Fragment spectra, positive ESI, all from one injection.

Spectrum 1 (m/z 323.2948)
95.0858 68 C7H11+
97.1014 32 C7H13+
109.1014 100 C8H13+
111.1172 30 C8H15+
113.0599 91 C6H9O2+
123.0807 37 C8H11O+
123.1171 87 C9H15+
127.0756 31 C7H11O2+
137.0963 35 C9H13O+
137.1326 77 C10H17+
141.0911 28 C8H13O2+
151.1120 24 C10H15O+
151.1483 67 C11H19+
155.1070 39 C9H15O2+
165.1640 33 C12H21+
179.1434 24 C12H19O+
179.1798 23 C13H23+
183.1383 21 C11H19O2+
193.1955 21 C14H25+
277.2894 35 C20H37+ loss of CH2O2
305.2842 45 C21H37O+ loss of H2O
323.2942 78 precursor
Annotation?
Ion C21H39O2+, likely [M+H]+ of C21H38O2; structure open. Observed at 30.7 min.
Chance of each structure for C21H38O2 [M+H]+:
0.11 3-Hexadecyl-5-methylfuran-2(5H)-one, CCCCCCCCCCCCCCCCC1=CC(C)OC1=O
0.89 none of these

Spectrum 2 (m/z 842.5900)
109.1012 4 C8H13+
146.9807 5
184.0736 100 C5H15NO4P+
185.0783 4
207.9980 17
657.5815 22 C43H77O4+
659.5311 6
What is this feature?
Ion C46H85NO10P+, likely [M+H]+ of C46H84NO10P; structure open. Observed at 30.6 min.

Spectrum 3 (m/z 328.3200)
105.0701 9 C8H9+
117.0702 5
207.1168 5
267.2684 13 C18H35O+ loss of C2H7NO
268.3004 48 C18H38N+ loss of C2H4O2
286.3124 4 C18H40NO+ loss of C2H2O
300.3166 12
310.3110 100 C20H40NO+ loss of H2O
328.3219 73 precursor
Best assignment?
Ion C20H42NO2+, likely [M+H]+ of C20H41NO2; structure open. Observed at 29.8 min.
Chance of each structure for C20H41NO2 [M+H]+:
0.10 N-[(2S,3R)-3-hydroxyoctadecan-2-yl]acetamide, CCCCCCCCCCCCCCCC(O)C(C)NC(C)=O
0.07 N-(18-hydroxyoctadecyl)acetamide, CC(=O)NCCCCCCCCCCCCCCCCCCO
0.04 NAE 18:0, CCCCCCCCCCCCCCCCCC(=O)NCCO
0.79 none of these

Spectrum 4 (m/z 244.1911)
93.0701 4 C7H9+
95.0858 11 C7H11+
97.0650 5 C6H9O+
97.1014 30 C7H13+
107.0858 12 C8H11+
109.1014 4 C8H13+
111.0806 8 C7H11O+
111.1171 7 C8H15+
121.1014 17 C9H13+
123.1171 5 C9H15+
125.0964 6 C8H13O+
163.1484 100 C12H19+ loss of CH7NO3
181.1589 98 C12H21O+ loss of CH5NO2
198.1855 14 C12H24NO+ loss of CH2O2
227.1645 26 C13H23O3+ loss of NH3
244.1916 9 precursor
Annotation?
Ion formula C13H26NO3+; adduct and structure open. Observed at 30.8 min.

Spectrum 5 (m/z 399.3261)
95.0858 7 C7H11+
109.1014 5 C8H13+
147.1172 5 C11H15+
175.1121 23 C12H15O+
193.1956 7 C14H25+
227.1434 6 C16H19O+
245.1539 4 C16H21O2+
269.1906 8 C19H25O+
301.2533 5 C21H33O+ loss of C6H10O
313.2532 11 C22H33O+ loss of C5H10O
315.2690 7 C22H35O+ loss of C5H8O
353.3213 12 C26H41+ loss of CH2O2
363.3053 8 C27H39+ loss of 2 H2O
381.3163 100 C27H41O+ loss of H2O
399.3269 79 precursor
Identity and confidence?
Ion formula C27H43O2+; adduct and structure open. Class: Steroids and steroid derivatives. Observed at 30.9 min.
Chance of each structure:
0.16 CC(C)CCCC(C)C1CCC2C3=C(CCC21C)C1(C)CCC(O)CC1=CC3=O as [M+H]+
0.05 DHCEO, CC(C)CCCC(C)C1CCC2C3=CC(=O)C4(O)CC(O)CCC4(C)C3CCC21C as [M+H-H2O]+
0.04 5alpha,8alpha-epidioxycholest-6-en-3beta-ol, CC(C)CCCC(C)C1CCC2C1(C)CCC1C23C=CC2(CC(O)CCC12C)OO3 as [M+H-H2O]+
0.04 CC1=C(C=CC2=CCCC3(C)C2CCC3C(C)CCCC(C)C)CC(O)CC1=O as [M+H]+
0.04 CC(C)CCCC(C)C1CCC2C3=CC(=O)C4CC(O)(O)CCC4(C)C3CCC21C as [M+H-H2O]+
0.67 none of these

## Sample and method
Organism or sample type: Homo sapiens
Mass spectrometer: LTQ Orbitrap Velos
Study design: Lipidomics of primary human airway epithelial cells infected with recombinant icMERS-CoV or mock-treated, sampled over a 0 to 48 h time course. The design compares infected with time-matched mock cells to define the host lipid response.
Extract: MPLEx chloroform/methanol, lipid phase
Treatment: mock infection
Time: 0 h
Method: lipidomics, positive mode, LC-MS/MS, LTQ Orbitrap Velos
Material: primary human airway epithelial cells
Study: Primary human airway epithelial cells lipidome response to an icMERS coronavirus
